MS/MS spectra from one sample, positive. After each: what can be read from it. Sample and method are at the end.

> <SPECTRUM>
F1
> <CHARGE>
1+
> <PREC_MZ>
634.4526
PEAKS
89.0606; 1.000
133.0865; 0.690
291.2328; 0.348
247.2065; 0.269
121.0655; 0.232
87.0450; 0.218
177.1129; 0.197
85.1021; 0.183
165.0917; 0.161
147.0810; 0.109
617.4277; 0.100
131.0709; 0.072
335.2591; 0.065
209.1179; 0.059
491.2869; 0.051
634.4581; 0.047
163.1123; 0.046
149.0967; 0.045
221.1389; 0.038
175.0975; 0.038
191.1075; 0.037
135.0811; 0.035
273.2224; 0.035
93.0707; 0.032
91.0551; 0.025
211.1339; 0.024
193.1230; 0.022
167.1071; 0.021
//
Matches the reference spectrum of Nonoxynol-9. Formula C33H60O10, ion [M+NH4]+, structure CCCCCCCCCc1ccc(OCCOCCOCCOCCOCCOCCOCCOCCOCCO)cc1. Retention time: 447 s.
Peak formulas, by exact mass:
- 85.1021: C6H13+ from *CCCCCC
- 87.0450: C4H7O2+
- 89.0606: C4H9O2+ from *CCOCCO
- 91.0551: C7H7+ benzyl/tropylium
- 93.0707: C7H9+
- 121.0655: C8H9O+
- 131.0709: C6H11O3+
- 133.0865: C6H13O3+ from *CCOCCOCCO
- 135.0811: C9H11O+
- 147.0810: C10H11O+
- 149.0967: C10H13O+
- 163.1123: C11H15O+
- 165.0917: C10H13O2+
- 175.0975: C8H15O4+
- 177.1129: C8H17O4+ from *CCOCCOCCOCCO
- 191.1075: C12H15O2+
- 193.1230: C12H17O2+
- 209.1179: C12H17O3+
- 211.1339: C12H19O3+
- 221.1389: C10H21O5+ from *CCOCCOCCOCCOCCO
- 247.2065: C17H27O+ from *CCOc1ccc(CCCCCCCCC)cc1
- 273.2224: C19H29O+
- 291.2328: C19H31O2+ from *CCOCCOc1ccc(CCCCCCCCC)cc1
- 335.2591: C21H35O3+ from *CCOCCOCCOc1ccc(CCCCCCCCC)cc1
- 491.2869: C24H43O10+ from *c1ccc(OCCOCCOCCOCCOCCOCCOCCOCCOCCO)cc1
- 617.4277: C33H61O10+ (NH3 lost)
- 634.4581: precursor

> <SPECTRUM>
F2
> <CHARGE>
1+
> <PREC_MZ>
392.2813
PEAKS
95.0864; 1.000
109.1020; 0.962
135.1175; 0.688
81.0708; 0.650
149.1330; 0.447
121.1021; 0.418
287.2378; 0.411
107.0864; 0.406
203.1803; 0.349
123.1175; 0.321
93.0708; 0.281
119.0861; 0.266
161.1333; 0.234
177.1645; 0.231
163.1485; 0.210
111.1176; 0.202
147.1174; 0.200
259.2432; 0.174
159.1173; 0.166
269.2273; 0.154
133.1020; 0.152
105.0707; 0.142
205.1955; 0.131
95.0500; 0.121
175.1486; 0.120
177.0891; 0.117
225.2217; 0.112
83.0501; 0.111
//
Composition C23H38NO4+; not identified further. Confidence 0.98. Retention time: 448 s.
Peak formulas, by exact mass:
- 81.0708: C6H9+
- 83.0501: C5H7O+
- 93.0708: C7H9+
- 95.0500: C6H7O+
- 95.0864: C7H11+
- 105.0707: C8H9+
- 107.0864: C8H11+
- 109.1020: C8H13+
- 111.1176: C8H15+
- 119.0861: C9H11+
- 121.1021: C9H13+
- 123.1175: C9H15+
- 133.1020: C10H13+
- 135.1175: C10H15+
- 147.1174: C11H15+
- 149.1330: C11H17+
- 159.1173: C12H15+
- 161.1333: C12H17+
- 163.1485: C12H19+
- 175.1486: C13H19+
- 177.1645: C13H21+
- 203.1803: C15H23+ (C8H15NO4 lost)
- 205.1955: C15H25+ (C8H13NO4 lost)
- 225.2217: C15H29O+ (C8H9NO3 lost)
- 259.2432: C19H31+ (C4H7NO4 lost)
- 269.2273: C20H29+ (C3H9NO4 lost)
- 287.2378: C20H31O+ (C3H7NO3 lost)

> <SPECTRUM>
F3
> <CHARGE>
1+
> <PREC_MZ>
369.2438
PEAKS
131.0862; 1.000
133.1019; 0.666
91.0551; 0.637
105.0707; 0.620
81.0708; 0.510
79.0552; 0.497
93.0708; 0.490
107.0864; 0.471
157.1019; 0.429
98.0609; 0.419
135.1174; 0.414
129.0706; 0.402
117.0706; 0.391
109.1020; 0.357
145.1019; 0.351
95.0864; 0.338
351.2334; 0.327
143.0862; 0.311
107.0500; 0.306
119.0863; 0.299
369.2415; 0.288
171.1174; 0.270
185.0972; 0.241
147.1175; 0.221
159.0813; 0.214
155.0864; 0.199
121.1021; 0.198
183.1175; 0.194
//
Composition C24H33O3+; not identified further. Confidence 0.96. Retention time: 449 s.
Peak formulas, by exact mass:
- 79.0552: C6H7+
- 81.0708: C6H9+
- 91.0551: C7H7+
- 93.0708: C7H9+
- 95.0864: C7H11+
- 105.0707: C8H9+
- 107.0500: C7H7O+
- 107.0864: C8H11+
- 109.1020: C8H13+
- 117.0706: C9H9+
- 119.0863: C9H11+
- 121.1021: C9H13+
- 129.0706: C10H9+
- 131.0862: C10H11+
- 133.1019: C10H13+
- 135.1174: C10H15+
- 143.0862: C11H11+
- 145.1019: C11H13+
- 147.1175: C11H15+
- 155.0864: C12H11+
- 157.1019: C12H13+
- 159.0813: C11H11O+
- 171.1174: C13H15+ (C11H18O3 lost)
- 183.1175: C14H15+ (C10H18O3 lost)
- 185.0972: C13H13O+ (C11H20O2 lost)
- 351.2334: C24H31O2+ (H2O lost)
- 369.2415: precursor
Candidates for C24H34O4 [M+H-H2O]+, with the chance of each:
- Macrolactin N, CC1CCCC=CCCC(=O)CCCC=CC=CC(O)CC=CC=CC(=O)O1, p=0.31
- O=C(O)CCCC#CC#CCCCCCC(O)CCCCCCc1ccco1 (in silico), p=0.04
- none of these, p=0.65

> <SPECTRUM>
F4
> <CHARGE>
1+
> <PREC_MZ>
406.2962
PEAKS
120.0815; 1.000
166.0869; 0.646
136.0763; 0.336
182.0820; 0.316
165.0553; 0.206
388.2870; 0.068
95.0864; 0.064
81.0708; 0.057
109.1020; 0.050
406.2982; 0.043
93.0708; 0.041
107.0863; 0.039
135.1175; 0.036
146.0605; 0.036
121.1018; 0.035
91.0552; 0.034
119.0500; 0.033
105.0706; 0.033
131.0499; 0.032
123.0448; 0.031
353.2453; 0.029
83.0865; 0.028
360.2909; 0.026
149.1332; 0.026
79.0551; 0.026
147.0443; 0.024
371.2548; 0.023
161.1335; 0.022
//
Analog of 3-hydroxytetradecanoyl phenylalanine (CCCCCCCCCCCC(O)CC(=O)NC(Cc1ccccc1)C(=O)O); mass difference +14.0157, +CH2. So [M+H]+ of C24H39NO4. The scaffold is a hypothesis. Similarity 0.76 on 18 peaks. Retention time: 450 s.
Peak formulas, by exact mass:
- 79.0551: C6H7+
- 81.0708: C6H9+
- 83.0865: C6H11+
- 93.0708: C7H9+
- 95.0864: C7H11+
- 107.0863: C8H11+
- 109.1020: C8H13+
- 120.0815: C8H10N+
- 121.1018: C9H13+
- 131.0499: C9H7O+
- 135.1175: C10H15+
- 146.0605: C9H8NO+
- 149.1332: C11H17+
- 166.0869: C9H12NO2+
- 360.2909: C23H38NO2+ (CH2O2 lost)
- 388.2870: C24H38NO3+ (H2O lost)
- 406.2982: precursor

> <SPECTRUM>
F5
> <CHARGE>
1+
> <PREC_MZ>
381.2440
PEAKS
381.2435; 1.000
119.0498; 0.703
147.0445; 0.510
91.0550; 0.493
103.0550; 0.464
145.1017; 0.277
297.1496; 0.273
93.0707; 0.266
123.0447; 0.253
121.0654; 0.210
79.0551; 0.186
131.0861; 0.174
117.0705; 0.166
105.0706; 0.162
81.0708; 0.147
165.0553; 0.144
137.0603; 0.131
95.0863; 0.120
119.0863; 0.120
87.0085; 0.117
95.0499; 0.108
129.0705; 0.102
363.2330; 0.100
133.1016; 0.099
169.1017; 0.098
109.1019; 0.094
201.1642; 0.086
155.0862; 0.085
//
Composition C25H33O3+; not identified further. Confidence 0.99. Retention time: 452 s.
Peak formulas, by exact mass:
- 79.0551: C6H7+
- 81.0708: C6H9+
- 87.0085: C3H3O3+
- 91.0550: C7H7+
- 93.0707: C7H9+
- 95.0499: C6H7O+
- 95.0863: C7H11+
- 103.0550: C8H7+
- 105.0706: C8H9+
- 109.1019: C8H13+
- 117.0705: C9H9+
- 119.0498: C8H7O+
- 119.0863: C9H11+
- 121.0654: C8H9O+
- 123.0447: C7H7O2+
- 129.0705: C10H9+
- 131.0861: C10H11+
- 133.1016: C10H13+
- 137.0603: C8H9O2+
- 145.1017: C11H13+
- 147.0445: C9H7O2+
- 155.0862: C12H11+
- 165.0553: C9H9O3+
- 169.1017: C13H13+
- 201.1642: C15H21+ (C10H12O3 lost)
- 297.1496: C19H21O3+ (C6H12 lost)
- 363.2330: C25H31O2+ (H2O lost)
- 381.2435: precursor

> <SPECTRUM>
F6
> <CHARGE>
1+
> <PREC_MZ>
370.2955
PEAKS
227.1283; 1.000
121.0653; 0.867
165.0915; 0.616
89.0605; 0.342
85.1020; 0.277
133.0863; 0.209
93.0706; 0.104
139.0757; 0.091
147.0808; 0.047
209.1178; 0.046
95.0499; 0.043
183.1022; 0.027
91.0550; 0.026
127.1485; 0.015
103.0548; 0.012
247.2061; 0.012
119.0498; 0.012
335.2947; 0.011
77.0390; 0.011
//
C21H40NO4+; most likely C21H36O4 as [M+NH4]+. No structure assigned. Likely class: Phenol ethers. Confidence 0.99. Retention time: 452 s.
Peak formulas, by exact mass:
- 85.1020: C6H13+
- 93.0706: C7H9+
- 95.0499: C6H7O+
- 121.0653: C8H9O+
- 139.0757: C8H11O2+
- 147.0808: C10H11O+
- 165.0915: C10H13O2+
- 227.1283: C12H19O4+ (C9H21N lost)
Candidates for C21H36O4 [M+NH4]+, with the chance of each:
- CCCCCCC(C)(C)c1ccc(OCCOCCOCCO)cc1, p=0.29
- none of these, p=0.71

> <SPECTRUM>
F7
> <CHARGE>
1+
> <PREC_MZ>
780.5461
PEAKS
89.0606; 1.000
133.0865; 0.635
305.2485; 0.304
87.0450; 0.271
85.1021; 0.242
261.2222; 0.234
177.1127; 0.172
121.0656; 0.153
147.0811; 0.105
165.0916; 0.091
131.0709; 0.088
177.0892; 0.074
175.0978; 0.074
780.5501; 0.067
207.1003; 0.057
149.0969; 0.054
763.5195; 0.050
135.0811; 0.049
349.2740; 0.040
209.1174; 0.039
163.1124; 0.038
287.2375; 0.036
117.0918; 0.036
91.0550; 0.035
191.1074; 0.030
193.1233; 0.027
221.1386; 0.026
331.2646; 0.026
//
C40H78NO13+; most likely C40H74O13 as [M+NH4]+. No structure assigned. Confidence 0.90. Retention time: 454 s.
Peak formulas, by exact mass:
- 85.1021: C6H13+
- 87.0450: C4H7O2+
- 89.0606: C4H9O2+
- 121.0656: C8H9O+
- 131.0709: C6H11O3+
- 133.0865: C6H13O3+
- 135.0811: C9H11O+
- 147.0811: C10H11O+
- 149.0969: C10H13O+
- 165.0916: C10H13O2+
- 175.0978: C8H15O4+
- 177.1127: C8H17O4+
- 261.2222: C18H29O+
- 305.2485: C20H33O2+
- 349.2740: C22H37O3+
- 780.5501: precursor
Candidates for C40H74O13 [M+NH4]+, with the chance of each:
- CCCCCCCCCCc1ccc(OCCOCCOCCOCCOCCOCCOCCOCCOCCOCCOCCOCCO)cc1 (in silico), p=0.13
- none of these, p=0.87

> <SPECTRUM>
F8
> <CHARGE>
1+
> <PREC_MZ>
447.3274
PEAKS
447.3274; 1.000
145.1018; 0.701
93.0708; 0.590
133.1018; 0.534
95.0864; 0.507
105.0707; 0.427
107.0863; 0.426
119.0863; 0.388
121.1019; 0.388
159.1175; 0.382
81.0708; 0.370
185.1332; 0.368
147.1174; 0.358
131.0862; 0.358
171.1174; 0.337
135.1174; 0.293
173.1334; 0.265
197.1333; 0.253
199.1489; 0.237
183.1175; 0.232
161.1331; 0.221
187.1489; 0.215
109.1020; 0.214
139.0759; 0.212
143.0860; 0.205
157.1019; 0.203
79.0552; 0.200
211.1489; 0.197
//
The ion is best explained as C31H43O2+. Retention time: 455 s.
Peak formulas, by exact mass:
- 79.0552: C6H7+
- 81.0708: C6H9+
- 93.0708: C7H9+
- 95.0864: C7H11+
- 105.0707: C8H9+
- 107.0863: C8H11+
- 109.1020: C8H13+
- 119.0863: C9H11+
- 121.1019: C9H13+
- 131.0862: C10H11+
- 133.1018: C10H13+
- 135.1174: C10H15+
- 139.0759: C8H11O2+
- 143.0860: C11H11+
- 145.1018: C11H13+
- 147.1174: C11H15+
- 157.1019: C12H13+
- 159.1175: C12H15+
- 161.1331: C12H17+
- 171.1174: C13H15+
- 173.1334: C13H17+
- 183.1175: C14H15+
- 185.1332: C14H17+
- 187.1489: C14H19+
- 197.1333: C15H17+
- 199.1489: C15H19+
- 211.1489: C16H19+
- 447.3274: precursor

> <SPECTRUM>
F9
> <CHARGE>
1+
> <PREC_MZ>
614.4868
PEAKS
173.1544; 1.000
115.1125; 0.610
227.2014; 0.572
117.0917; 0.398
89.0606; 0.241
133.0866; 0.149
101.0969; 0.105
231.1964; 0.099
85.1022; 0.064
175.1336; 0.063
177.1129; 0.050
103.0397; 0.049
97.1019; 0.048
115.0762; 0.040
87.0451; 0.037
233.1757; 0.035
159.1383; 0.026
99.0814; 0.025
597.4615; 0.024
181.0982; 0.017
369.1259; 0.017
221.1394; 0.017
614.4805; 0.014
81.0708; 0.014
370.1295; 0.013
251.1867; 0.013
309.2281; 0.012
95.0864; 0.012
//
C31H68NO10+; most likely C31H64O10 as [M+NH4]+. No structure assigned. Confidence 0.97. Retention time: 456 s.
Peak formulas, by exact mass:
- 85.1022: C6H13+
- 89.0606: C4H9O2+
- 97.1019: C7H13+
- 101.0969: C6H13O+
- 103.0397: C4H7O3+
- 115.1125: C7H15O+
- 117.0917: C6H13O2+
- 133.0866: C6H13O3+
- 173.1544: C10H21O2+
- 175.1336: C9H19O3+
- 177.1129: C8H17O4+
- 227.2014: C14H27O2+
- 231.1964: C13H27O3+
- 614.4805: precursor
Candidates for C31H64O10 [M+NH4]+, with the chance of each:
- CCCCOCC(C)OCC(C)OCC(C)OCC(C)OCC(C)OCC(C)OCC(C)OCC(C)OCC(C)O, p=0.43
- CCCCOC(C)COC(C)COC(C)COC(C)COC(C)COC(C)COC(C)COC(C)COC(C)CO, p=0.14
- none of these, p=0.43

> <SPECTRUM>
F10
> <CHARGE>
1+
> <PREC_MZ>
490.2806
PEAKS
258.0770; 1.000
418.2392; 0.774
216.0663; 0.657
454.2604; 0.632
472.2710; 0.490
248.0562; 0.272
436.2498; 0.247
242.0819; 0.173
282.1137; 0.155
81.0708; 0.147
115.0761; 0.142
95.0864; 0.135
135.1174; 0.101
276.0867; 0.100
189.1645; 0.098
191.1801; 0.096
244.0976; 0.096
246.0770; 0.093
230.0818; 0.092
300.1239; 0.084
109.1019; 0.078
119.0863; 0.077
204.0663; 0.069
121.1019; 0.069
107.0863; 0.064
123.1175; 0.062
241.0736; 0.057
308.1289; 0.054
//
C27H40NO7+; most likely C27H39NO7 as [M+H]+. No structure assigned. Confidence 0.99. Retention time: 456 s.
Peak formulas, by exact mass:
- 81.0708: C6H9+
- 95.0864: C7H11+
- 107.0863: C8H11+
- 109.1019: C8H13+
- 115.0761: C6H11O2+
- 119.0863: C9H11+
- 121.1019: C9H13+
- 123.1175: C9H15+
- 135.1174: C10H15+
- 189.1645: C14H21+
- 191.1801: C14H23+
- 204.0663: C11H10NO3+
- 216.0663: C12H10NO3+
- 230.0818: C13H12NO3+
- 242.0819: C14H12NO3+
- 244.0976: C14H14NO3+
- 246.0770: C13H12NO4+
- 248.0562: C12H10NO5+
- 258.0770: C14H12NO4+
- 300.1239: C17H18NO4+ (C10H22O3 lost)
- 418.2392: C27H32NO3+ (H8O4 lost)
- 436.2498: C27H34NO4+ (3 H2O lost)
- 454.2604: C27H36NO5+ (2 H2O lost)
- 472.2710: C27H38NO6+ (H2O lost)

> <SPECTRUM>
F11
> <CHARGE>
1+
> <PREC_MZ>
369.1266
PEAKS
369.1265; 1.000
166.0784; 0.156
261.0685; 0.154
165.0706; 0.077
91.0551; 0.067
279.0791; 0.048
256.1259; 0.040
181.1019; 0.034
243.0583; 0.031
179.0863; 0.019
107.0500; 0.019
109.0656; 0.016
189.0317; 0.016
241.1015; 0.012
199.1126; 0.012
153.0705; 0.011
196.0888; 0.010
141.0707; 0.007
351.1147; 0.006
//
Composition C21H22O4P+; not identified further. Confidence 1.00. Retention time: 456 s.
Peak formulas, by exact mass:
- 91.0551: C7H7+
- 107.0500: C7H7O+
- 109.0656: C7H9O+
- 141.0707: C11H9+
- 153.0705: C12H9+
- 165.0706: C13H9+
- 166.0784: C13H10+•
- 179.0863: C14H11+ (C7H11O4P lost)
- 181.1019: C14H13+ (C7H9O4P lost)
- 189.0317: C7H10O4P+ (C14H12 lost)
- 199.1126: C14H15O+ (C7H7O3P lost)
- 241.1015: C19H13+ (C2H9O4P lost)
- 256.1259: C20H16+•
- 261.0685: C14H14O3P+ (C7H8O lost)
- 279.0791: C14H16O4P+ (C7H6 lost)
- 351.1147: C21H20O3P+ (H2O lost)
- 369.1265: precursor

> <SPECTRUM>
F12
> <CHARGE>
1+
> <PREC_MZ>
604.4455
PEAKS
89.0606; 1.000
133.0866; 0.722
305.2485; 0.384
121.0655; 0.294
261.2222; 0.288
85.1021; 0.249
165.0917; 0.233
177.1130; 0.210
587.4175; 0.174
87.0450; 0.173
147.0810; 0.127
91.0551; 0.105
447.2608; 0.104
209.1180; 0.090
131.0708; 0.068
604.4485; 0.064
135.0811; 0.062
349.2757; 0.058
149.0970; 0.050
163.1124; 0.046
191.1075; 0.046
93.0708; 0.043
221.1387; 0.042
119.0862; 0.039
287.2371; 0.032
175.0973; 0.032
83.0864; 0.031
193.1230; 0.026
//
Level 3: related to the [M+NH4]+ ion of Nonoxynol-9, CCCCCCCCCc1ccc(OCCOCCOCCOCCOCCOCCOCCOCCOCCO)cc1, with -CH2O (-30.0106 Da). So [M+NH4]+ of C32H58O9. Treat the relationship as a lead only. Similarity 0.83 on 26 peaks. Retention time: 457 s.
Peak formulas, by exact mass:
- 85.1021: C6H13+
- 87.0450: C4H7O2+
- 91.0551: C7H7+
- 93.0708: C7H9+
- 119.0862: C9H11+
- 121.0655: C8H9O+
- 131.0708: C6H11O3+
- 135.0811: C9H11O+
- 147.0810: C10H11O+
- 149.0970: C10H13O+
- 163.1124: C11H15O+
- 165.0917: C10H13O2+
- 175.0973: C8H15O4+
- 191.1075: C12H15O2+
- 193.1230: C12H17O2+
- 209.1180: C12H17O3+
- 261.2222: C18H29O+
- 305.2485: C20H33O2+
- 587.4175: C32H59O9+ (NH3 lost)
- 604.4485: precursor

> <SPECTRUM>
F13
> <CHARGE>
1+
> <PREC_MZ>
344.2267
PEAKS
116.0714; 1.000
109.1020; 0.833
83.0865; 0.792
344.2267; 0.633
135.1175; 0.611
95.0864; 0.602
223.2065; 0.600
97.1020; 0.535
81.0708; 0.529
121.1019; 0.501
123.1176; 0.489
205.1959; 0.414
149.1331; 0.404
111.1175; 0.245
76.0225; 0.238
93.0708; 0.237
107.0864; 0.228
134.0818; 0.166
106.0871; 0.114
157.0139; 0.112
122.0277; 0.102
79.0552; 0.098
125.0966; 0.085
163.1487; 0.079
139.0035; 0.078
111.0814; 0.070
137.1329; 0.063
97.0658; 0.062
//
C18H34NO3S+; most likely C18H33NO3S as [M+H]+. No structure assigned. Likely class: Carboxylic acids and derivatives. Confidence 0.84. Retention time: 458 s.
Peak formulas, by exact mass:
- 76.0225: C2H6NS+
- 79.0552: C6H7+
- 81.0708: C6H9+
- 83.0865: C6H11+
- 93.0708: C7H9+
- 95.0864: C7H11+
- 97.0658: C6H9O+
- 97.1020: C7H13+
- 106.0871: C4H12NO2+
- 107.0864: C8H11+
- 109.1020: C8H13+
- 111.0814: C7H11O+
- 111.1175: C8H15+
- 116.0714: C5H10NO2+
- 121.1019: C9H13+
- 122.0277: C3H8NO2S+
- 123.1176: C9H15+
- 125.0966: C8H13O+
- 134.0818: C5H12NO3+
- 135.1175: C10H15+
- 137.1329: C10H17+
- 149.1331: C11H17+ (C7H17NO3S lost)
- 163.1487: C12H19+ (C6H15NO3S lost)
- 205.1959: C15H25+ (C3H9NO3S lost)
- 223.2065: C15H27O+ (C3H7NO2S lost)
- 344.2267: precursor

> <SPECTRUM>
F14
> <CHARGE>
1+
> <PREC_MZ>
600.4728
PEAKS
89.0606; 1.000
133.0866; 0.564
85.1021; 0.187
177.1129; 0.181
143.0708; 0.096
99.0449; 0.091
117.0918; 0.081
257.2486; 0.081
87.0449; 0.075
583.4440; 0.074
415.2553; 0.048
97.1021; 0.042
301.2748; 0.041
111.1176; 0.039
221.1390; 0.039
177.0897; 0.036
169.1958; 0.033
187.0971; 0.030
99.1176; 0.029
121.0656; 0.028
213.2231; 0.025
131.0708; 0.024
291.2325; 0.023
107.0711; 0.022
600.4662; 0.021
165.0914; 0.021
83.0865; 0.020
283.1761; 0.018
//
C30H66NO10+; most likely C30H62O10 as [M+NH4]+. No structure assigned. Confidence 0.95. Retention time: 458 s.
Peak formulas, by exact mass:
- 85.1021: C6H13+
- 87.0449: C4H7O2+
- 89.0606: C4H9O2+
- 97.1021: C7H13+
- 99.0449: C5H7O2+
- 117.0918: C6H13O2+
- 133.0866: C6H13O3+
- 143.0708: C7H11O3+
- 177.1129: C8H17O4+
- 257.2486: C16H33O2+
- 301.2748: C18H37O3+
- 415.2553: C18H39O10+ (C12H27N lost)
- 583.4440: C30H63O10+ (NH3 lost)
- 600.4662: precursor
Candidates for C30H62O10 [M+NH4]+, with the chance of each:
- CCCCCCCCCCOCC(C)OCC(C)OCCOCCOCCOCCOCCOCCOCCO, p=0.51
- Polidocanol, CCCCCCCCCCCCOCCOCCOCCOCCOCCOCCOCCOCCOCCO, p=0.03
- none of these, p=0.46

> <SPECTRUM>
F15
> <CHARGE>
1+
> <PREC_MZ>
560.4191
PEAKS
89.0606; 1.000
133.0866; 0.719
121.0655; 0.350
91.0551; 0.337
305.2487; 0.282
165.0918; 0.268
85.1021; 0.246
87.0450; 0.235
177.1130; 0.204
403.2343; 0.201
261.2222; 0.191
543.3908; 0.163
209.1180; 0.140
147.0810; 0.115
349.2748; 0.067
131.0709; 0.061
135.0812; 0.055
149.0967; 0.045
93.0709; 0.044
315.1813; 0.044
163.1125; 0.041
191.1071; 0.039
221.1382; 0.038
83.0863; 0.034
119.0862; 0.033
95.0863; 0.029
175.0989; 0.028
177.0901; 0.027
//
C30H58NO8+; most likely C30H54O8 as [M+NH4]+. No structure assigned. Confidence 0.99. Retention time: 459 s.
Peak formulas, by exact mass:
- 85.1021: C6H13+
- 87.0450: C4H7O2+
- 91.0551: C7H7+
- 93.0709: C7H9+
- 121.0655: C8H9O+
- 131.0709: C6H11O3+
- 135.0812: C9H11O+
- 147.0810: C10H11O+
- 149.0967: C10H13O+
- 163.1125: C11H15O+
- 165.0918: C10H13O2+
- 209.1180: C12H17O3+
- 261.2222: C18H29O+
- 305.2487: C20H33O2+
- 315.1813: C16H27O6+
- 403.2343: C20H35O8+ (C10H23N lost)
- 543.3908: C30H55O8+ (NH3 lost)

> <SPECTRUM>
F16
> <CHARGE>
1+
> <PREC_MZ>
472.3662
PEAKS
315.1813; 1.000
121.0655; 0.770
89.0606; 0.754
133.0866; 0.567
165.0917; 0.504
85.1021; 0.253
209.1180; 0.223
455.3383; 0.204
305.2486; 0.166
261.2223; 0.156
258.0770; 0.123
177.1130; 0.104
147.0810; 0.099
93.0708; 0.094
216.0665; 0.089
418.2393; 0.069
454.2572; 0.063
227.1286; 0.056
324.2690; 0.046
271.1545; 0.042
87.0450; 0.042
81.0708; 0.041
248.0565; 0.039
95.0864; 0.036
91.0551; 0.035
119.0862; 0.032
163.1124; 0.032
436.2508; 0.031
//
C26H50NO6+; most likely C26H46O6 as [M+NH4]+. No structure assigned. Confidence 0.97. Retention time: 459 s.
Peak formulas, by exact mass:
- 81.0708: C6H9+
- 85.1021: C6H13+
- 87.0450: C4H7O2+
- 93.0708: C7H9+
- 121.0655: C8H9O+
- 147.0810: C10H11O+
- 165.0917: C10H13O2+
- 209.1180: C12H17O3+
- 227.1286: C12H19O4+
- 271.1545: C14H23O5+
- 315.1813: C16H27O6+ (C10H23N lost)
- 324.2690: C23H34N+ (C3H16O6 lost)
- 455.3383: C26H47O6+ (NH3 lost)
Candidates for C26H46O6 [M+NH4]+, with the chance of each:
- CCCCCCCC(C)(C)c1ccc(OCCOCCOCCOCCOCCO)cc1 (in silico), p=0.07
- CCCCCCCCCCc1ccc(OCCOCCOCCOCCOCCO)cc1 (in silico), p=0.06
- none of these, p=0.87

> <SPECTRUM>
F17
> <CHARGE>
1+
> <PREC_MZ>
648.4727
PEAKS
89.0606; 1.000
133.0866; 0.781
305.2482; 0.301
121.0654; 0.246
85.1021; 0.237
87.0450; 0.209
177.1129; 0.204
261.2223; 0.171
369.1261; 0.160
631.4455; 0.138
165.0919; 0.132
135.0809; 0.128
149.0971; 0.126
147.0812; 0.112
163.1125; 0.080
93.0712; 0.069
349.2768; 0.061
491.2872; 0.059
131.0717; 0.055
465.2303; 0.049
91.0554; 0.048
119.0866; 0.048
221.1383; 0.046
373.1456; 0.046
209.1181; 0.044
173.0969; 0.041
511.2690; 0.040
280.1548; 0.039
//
Level 3: related to the [M+NH4]+ ion of Nonoxynol-9, CCCCCCCCCc1ccc(OCCOCCOCCOCCOCCOCCOCCOCCOCCO)cc1, with +CH2 (+14.0157 Da). So [M+NH4]+ of C34H62O10. Most simply one more CH2 (methylated form or homolog), position undetermined. The formula is firmer than the structure. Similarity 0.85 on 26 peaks. Retention time: 460 s.
Peak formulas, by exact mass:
- 85.1021: C6H13+
- 87.0450: C4H7O2+
- 91.0554: C7H7+
- 93.0712: C7H9+
- 119.0866: C9H11+
- 121.0654: C8H9O+
- 131.0717: C6H11O3+
- 135.0809: C9H11O+
- 147.0812: C10H11O+
- 149.0971: C10H13O+
- 163.1125: C11H15O+
- 165.0919: C10H13O2+
- 209.1181: C12H17O3+
- 261.2223: C18H29O+
- 305.2482: C20H33O2+
- 349.2768: C22H37O3+
- 491.2872: C24H43O10+ (C10H23N lost)
- 631.4455: C34H63O10+ (NH3 lost)

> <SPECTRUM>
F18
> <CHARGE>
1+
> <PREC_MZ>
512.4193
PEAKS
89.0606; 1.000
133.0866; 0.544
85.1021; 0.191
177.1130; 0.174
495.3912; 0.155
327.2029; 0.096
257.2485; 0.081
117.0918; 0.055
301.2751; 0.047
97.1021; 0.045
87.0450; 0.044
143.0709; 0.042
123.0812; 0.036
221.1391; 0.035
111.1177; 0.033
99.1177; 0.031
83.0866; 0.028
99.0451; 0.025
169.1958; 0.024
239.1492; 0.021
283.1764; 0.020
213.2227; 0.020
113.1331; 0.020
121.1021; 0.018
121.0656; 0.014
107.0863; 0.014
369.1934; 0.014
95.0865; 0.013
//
C26H58NO8+; most likely C26H54O8 as [M+NH4]+. No structure assigned. Confidence 0.99. Retention time: 460 s.
Peak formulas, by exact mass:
- 85.1021: C6H13+
- 87.0450: C4H7O2+
- 89.0606: C4H9O2+
- 97.1021: C7H13+
- 117.0918: C6H13O2+
- 133.0866: C6H13O3+
- 143.0709: C7H11O3+
- 177.1130: C8H17O4+
- 257.2485: C16H33O2+
- 327.2029: C14H31O8+ (C12H27N lost)
- 495.3912: C26H55O8+ (NH3 lost)
Candidates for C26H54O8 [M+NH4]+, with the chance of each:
- Dodecylheptaglycol, CCCCCCCCCCCCOCCOCCOCCOCCOCCOCCOCCO, p=0.30
- none of these, p=0.70

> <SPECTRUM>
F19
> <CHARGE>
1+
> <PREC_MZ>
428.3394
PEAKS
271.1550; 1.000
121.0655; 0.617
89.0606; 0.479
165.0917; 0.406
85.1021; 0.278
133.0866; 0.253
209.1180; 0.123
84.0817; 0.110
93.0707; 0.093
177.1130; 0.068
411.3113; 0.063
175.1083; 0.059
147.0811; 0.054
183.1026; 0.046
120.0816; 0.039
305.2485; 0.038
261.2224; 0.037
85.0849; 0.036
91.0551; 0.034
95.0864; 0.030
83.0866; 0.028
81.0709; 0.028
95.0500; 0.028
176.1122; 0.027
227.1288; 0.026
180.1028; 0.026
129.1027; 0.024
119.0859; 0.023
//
Composition C24H46NO5+; not identified further. Confidence 1.00. Retention time: 460 s.
Peak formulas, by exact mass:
- 85.1021: C6H13+
- 93.0707: C7H9+
- 121.0655: C8H9O+
- 147.0811: C10H11O+
- 165.0917: C10H13O2+
- 183.1026: C10H15O3+
- 209.1180: C12H17O3+
- 271.1550: C14H23O5+ (C10H23N lost)
- 411.3113: C24H43O5+ (NH3 lost)

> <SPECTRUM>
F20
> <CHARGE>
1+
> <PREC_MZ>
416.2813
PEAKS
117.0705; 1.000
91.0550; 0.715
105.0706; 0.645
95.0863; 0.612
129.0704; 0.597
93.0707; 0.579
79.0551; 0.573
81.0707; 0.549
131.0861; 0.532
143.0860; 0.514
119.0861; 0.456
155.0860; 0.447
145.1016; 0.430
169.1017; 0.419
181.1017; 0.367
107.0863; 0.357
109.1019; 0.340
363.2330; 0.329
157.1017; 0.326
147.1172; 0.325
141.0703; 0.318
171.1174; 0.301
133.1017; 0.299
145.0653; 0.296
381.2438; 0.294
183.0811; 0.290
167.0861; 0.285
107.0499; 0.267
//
C25H38NO4+; most likely C25H34O4 as [M+NH4]+. No structure assigned. Confidence 0.91. Retention time: 461 s.
Peak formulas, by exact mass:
- 79.0551: C6H7+
- 81.0707: C6H9+
- 91.0550: C7H7+
- 93.0707: C7H9+
- 95.0863: C7H11+
- 105.0706: C8H9+
- 107.0499: C7H7O+
- 107.0863: C8H11+
- 109.1019: C8H13+
- 117.0705: C9H9+
- 119.0861: C9H11+
- 129.0704: C10H9+
- 131.0861: C10H11+
- 133.1017: C10H13+
- 141.0703: C11H9+
- 143.0860: C11H11+
- 145.0653: C10H9O+
- 145.1016: C11H13+
- 147.1172: C11H15+
- 155.0860: C12H11+
- 157.1017: C12H13+
- 167.0861: C13H11+
- 169.1017: C13H13+
- 171.1174: C13H15+
- 181.1017: C14H13+
- 183.0811: C13H11O+
- 363.2330: C25H31O2+ (2 H2O + NH3 lost)
- 381.2438: C25H33O3+ (H2O + NH3 lost)

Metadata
Listed for the study as a whole: Epicoccum, Bacillus
Acquired on: Q Exactive
Preparation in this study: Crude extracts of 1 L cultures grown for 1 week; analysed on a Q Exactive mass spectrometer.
Material: crude extract of culture
Time: 1 week
Study: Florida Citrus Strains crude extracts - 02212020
Keywords: citrus
